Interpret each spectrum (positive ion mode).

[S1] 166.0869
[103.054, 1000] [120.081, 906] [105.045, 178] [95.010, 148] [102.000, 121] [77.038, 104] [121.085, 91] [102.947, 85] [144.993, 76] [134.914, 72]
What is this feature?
Ion C9H12NO2+, likely [M+H]+ of C9H11NO2; structure open. It comes off at 1.2 min.
Ranked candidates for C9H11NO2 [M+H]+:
- Phenylalanine, NC(Cc1ccccc1)C(=O)O 25%
- other 75%

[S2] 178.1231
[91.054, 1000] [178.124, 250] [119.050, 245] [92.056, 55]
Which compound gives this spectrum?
The ion is C11H16NO+. It comes off at 7.8 min.
Ranked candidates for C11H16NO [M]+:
- (2-formylphenyl)methyl-trimethylazanium, C[N+](C)(C)Cc1ccccc1C=O 21%
- (4-formylphenyl)methyl-trimethylazanium, C[N+](C)(C)Cc1ccc(C=O)cc1 21%
- trimethyl-(2-oxo-1-phenylethyl)azanium, C[N+](C)(C)C(C=O)c1ccccc1 5%
- trimethyl(phenacyl)azanium, C[N+](C)(C)CC(=O)c1ccccc1 5%
- other 48%

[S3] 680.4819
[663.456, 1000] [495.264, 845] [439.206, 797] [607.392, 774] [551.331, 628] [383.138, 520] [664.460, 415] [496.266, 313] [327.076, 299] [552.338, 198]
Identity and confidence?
The ion is C42H67NO4P+. Class: Organic phosphoric acids and derivatives. It comes off at 6.9 min.

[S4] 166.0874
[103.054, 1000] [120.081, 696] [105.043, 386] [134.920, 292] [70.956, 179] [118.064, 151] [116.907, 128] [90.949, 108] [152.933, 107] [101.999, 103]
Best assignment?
Ion C9H12NO2+, likely [M+H]+ of C9H11NO2; structure open. It comes off at 1.1 min.
Ranked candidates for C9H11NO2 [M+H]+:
- Phenylalanine, NC(Cc1ccccc1)C(=O)O 10%
- other 90%

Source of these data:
Mass spectrometer: Maxis II HD Bruker q-TOF
Preparation in this study: Pooled natural product standards from 96-well plates; single LC method for both polarities; Maxis II HD Bruker q-TOF, positive ESI, data-dependent MS/MS.
Run type: standard
Dataset: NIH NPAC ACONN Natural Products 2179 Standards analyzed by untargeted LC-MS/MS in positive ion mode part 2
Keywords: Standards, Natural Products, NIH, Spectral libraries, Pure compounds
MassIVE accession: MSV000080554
